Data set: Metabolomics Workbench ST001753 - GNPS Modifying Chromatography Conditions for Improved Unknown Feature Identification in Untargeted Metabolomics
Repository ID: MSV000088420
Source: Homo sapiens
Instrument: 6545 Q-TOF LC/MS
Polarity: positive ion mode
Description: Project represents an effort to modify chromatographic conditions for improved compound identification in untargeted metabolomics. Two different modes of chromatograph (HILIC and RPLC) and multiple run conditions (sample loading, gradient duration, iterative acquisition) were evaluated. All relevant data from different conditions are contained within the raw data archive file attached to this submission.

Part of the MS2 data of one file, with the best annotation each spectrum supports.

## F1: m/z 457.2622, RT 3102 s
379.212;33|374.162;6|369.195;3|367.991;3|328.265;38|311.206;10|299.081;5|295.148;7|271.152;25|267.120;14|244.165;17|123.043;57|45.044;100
No annotation.

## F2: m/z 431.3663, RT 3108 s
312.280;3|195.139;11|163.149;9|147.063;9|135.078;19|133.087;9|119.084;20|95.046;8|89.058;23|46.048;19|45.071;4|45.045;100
No annotation.

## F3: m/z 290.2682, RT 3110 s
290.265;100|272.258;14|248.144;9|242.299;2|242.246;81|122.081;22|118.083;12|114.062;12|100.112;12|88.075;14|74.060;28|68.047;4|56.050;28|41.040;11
Unknown.

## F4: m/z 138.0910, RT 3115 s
138.091;98 "C8H12NO+ (precursor)"|136.114;15|121.088;100 "C8H11N+•"|120.078;13|110.096;11 "C7H12N+"|108.080;6 "C7H10N+"|105.056;6|96.081;5 "C6H10N+"|95.073;4|93.069;16 "C7H9+"|79.056;3|77.038;11 "C6H5+"|67.054;3|55.055;11 "C4H7+"|43.019;6
C8H12NO+; most likely C8H11NO as [M+H]+. No structure assigned. (p = 0.73).
Structure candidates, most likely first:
2,4,6-Trimethylpyridine 1-oxide, Cc1cc(C)[n+]([O-])c(C)c1 as [M+H]+, p=0.25
1-hydroxy-2,4,5-trimethylpyridin-1-ium, Cc1cc(C)[n+](O)cc1C as [M]+, p=0.13
1-hydroxy-2,3,6-trimethylpyridin-1-ium, Cc1ccc(C)[n+](O)c1C as [M]+, p=0.09
1-hydroxy-2,3,4-trimethylpyridin-1-ium, Cc1cc[n+](O)c(C)c1C as [M]+, p=0.07
2,3,5-trimethyl-1-oxidopyridin-1-ium, Cc1cc(C)c(C)[n+]([O-])c1 as [M+H]+, p=0.04
other, p=0.42

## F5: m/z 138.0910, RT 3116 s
138.090;100 "C8H12NO+ (precursor)"|123.067;4 "C7H9NO+•"|121.089;30 "C8H11N+•"|110.095;6|105.056;6|96.077;2|95.073;18|94.064;6 "C6H8N+"|94.029;4 "C5H4NO+"|93.976;1|81.935;6|70.026;3|69.068;6|67.056;1|43.018;3 "C2H3O+"
Ion formula C8H12NO+; adduct and structure open. (p = 1.00).
Structure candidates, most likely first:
2,4,6-Trimethylpyridine 1-oxide, Cc1cc(C)[n+]([O-])c(C)c1 as [M+H]+, p=0.09
1-hydroxy-3,4,5-trimethylpyridin-1-ium, Cc1c[n+](O)cc(C)c1C as [M]+, p=0.07
1-hydroxy-2,3,6-trimethylpyridin-1-ium, Cc1ccc(C)[n+](O)c1C as [M]+, p=0.06
other, p=0.78

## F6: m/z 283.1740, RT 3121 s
209.074;3|181.049;6|177.086;11|165.159;4|138.966;7|96.052;7|89.059;34 "C4H9O2+"|73.029;2|45.034;100 "C2H5O+"
Best structure, with high confidence: Hexaethylene glycol, OCCOCCOCCOCCOCCOCCO (C12H26O7, [M+H]+). Likely class: Organooxygen compounds. (p = 0.94).
Structure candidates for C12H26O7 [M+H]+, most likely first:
Hexaethylene glycol, OCCOCCOCCOCCOCCOCCO, p=0.94
other, p=0.06

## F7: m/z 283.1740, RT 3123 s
177.088;28|133.085;31 "C6H13O3+"|111.041;4|89.061;100 "C4H9O2+"|85.101;6 "C6H13+"|73.041;7|45.034;63 "C2H5O+"
Best structure, with high confidence: Hexaethylene glycol, OCCOCCOCCOCCOCCOCCO (C12H26O7, [M+H]+). (p = 0.95).
Structure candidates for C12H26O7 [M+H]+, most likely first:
Hexaethylene glycol, OCCOCCOCCOCCOCCOCCO, p=0.95
other, p=0.05

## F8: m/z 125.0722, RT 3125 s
108.042;16|98.093;4|84.062;34|84.045;100 "C4H6NO+"|83.061;3|67.028;8 "C3H3N2+"|44.014;25 "CH2NO+"|43.038;32|43.018;27 "C2H3O+"|42.034;77 "C2H4N+"|41.038;15 "C3H5+"
Ion formula C6H9N2O+; adduct and structure open. (p = 0.91)

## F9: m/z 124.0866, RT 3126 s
124.086;49 "C6H10N3+ (precursor)"|107.062;29|94.072;6|83.061;100 "C4H7N2+"|42.034;74 "C2H4N+"
Ion formula C6H10N3+; adduct and structure open. (p = 1.00)

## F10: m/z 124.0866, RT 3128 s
124.087;100 "C6H10N3+ (precursor)"|107.061;12|106.062;6|83.060;52 "C4H7N2+"|66.034;11 "C4H4N+"|58.067;12|42.034;69 "C2H4N+"
Ion formula C6H10N3+; adduct and structure open. (p = 1.00)

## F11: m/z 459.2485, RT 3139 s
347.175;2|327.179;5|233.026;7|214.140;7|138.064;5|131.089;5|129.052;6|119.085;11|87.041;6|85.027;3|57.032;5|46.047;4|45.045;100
No confident match or formula.

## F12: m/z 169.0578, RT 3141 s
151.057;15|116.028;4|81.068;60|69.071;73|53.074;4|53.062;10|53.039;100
No confident match or formula.
